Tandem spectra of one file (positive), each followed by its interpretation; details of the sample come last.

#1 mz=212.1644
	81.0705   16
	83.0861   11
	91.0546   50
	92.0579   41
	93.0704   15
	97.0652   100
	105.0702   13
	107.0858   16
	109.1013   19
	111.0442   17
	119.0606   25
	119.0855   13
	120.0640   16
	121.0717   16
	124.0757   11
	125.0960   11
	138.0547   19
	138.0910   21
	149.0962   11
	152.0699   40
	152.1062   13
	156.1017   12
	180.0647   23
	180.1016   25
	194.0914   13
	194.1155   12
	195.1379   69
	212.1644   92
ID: Ion formula C12H22NO2+; adduct and structure open. (p = 0.98). Retention 309 s.
Assigned peaks: 81.0705 C6H9+ loss of C6H13NO2; 83.0861 C6H11+ loss of C6H11NO2; 91.0546 C7H7+ loss of C5H15NO2; 93.0704 C7H9+ loss of C5H13NO2; 97.0652 C6H9O+ loss of C6H13NO; 105.0702 C8H9+ loss of C4H13NO2; 107.0858 C8H11+ loss of C4H11NO2; 109.1013 C8H13+ loss of C4H9NO2; 111.0442 C6H7O2+ loss of C6H15N; 119.0855 C9H11+ loss of C3H11NO2; 124.0757 C7H10NO+ loss of C5H12O; 125.0960 C8H13O+ loss of C4H9NO; 138.0910 C8H12NO+ loss of C4H10O; 149.0962 C10H13O+ loss of C2H9NO; 156.1017 C8H14NO2+ loss of C4H8; 195.1379 C12H19O2+ loss of NH3; 212.1644 precursor

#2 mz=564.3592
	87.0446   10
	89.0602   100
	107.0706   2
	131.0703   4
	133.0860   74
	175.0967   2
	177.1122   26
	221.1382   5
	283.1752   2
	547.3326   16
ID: [M+NH4]+, C24H50O13, OCCOCCOCCOCCOCCOCCOCCOCCOCCOCCOCCOCCO, dodecaethylene glycol [level 2]. Compound class: Organic oxygen compounds / Organooxygen compounds. Retention 309 s.
Assigned peaks: 87.0446 C4H7O2+; 89.0602 C4H9O2+ from *CCOCCO; 131.0703 C6H11O3+; 133.0860 C6H13O3+ from *CCOCCOCCO; 175.0967 C8H15O4+; 177.1122 C8H17O4+ from *CCOCCOCCOCCO; 221.1382 C10H21O5+ from *CCOCCOCCOCCOCCO; 547.3326 C24H51O13+ loss of NH3

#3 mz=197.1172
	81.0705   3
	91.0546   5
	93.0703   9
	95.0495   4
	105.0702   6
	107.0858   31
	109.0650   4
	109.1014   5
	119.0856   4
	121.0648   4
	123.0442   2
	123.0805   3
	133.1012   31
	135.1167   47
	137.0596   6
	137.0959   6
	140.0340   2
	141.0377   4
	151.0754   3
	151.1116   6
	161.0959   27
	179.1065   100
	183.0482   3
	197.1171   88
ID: Putatively Loliolide (C11H16O3, [M+H]+): O=C1C=C2C(C)(C)CC(O)CC2(C)O1. Belongs to Benzofurans. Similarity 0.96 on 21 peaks. Retention 310 s.
Assigned peaks: 81.0705 C6H9+ loss of C5H8O3; 91.0546 C7H7+ loss of C4H10O3; 93.0703 C7H9+ loss of C4H8O3; 95.0495 C6H7O+ loss of C5H10O2; 105.0702 C8H9+ loss of C3H8O3; 107.0858 C8H11+ loss of C3H6O3; 109.0650 C7H9O+ loss of C4H8O2; 109.1014 C8H13+ loss of C3H4O3; 119.0856 C9H11+ loss of C2H6O3; 121.0648 C8H9O+ loss of C3H8O2; 123.0442 C7H7O2+ loss of C4H10O; 123.0805 C8H11O+ loss of C3H6O2; 133.1012 C10H13+ loss of CH2O2 + H2O; 135.1167 C10H15+ loss of CH2O3; 137.0596 C8H9O2+ loss of C3H8O; 137.0959 C9H13O+ loss of C2H4O2; 151.0754 C9H11O2+ loss of C2H6O; 151.1116 C10H15O+ loss of CH2O2; 161.0959 C11H13O+ loss of 2 H2O; 179.1065 C11H15O2+ loss of H2O; 197.1171 precursor

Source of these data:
Study organism: Microbiota
Mass spectrometer: Q Exactive
This injection: material: coral reef dissolved organic matter; method: Q Exactive
Dataset: 190325 TX CU18 MCSMAC MeOH H20 FA
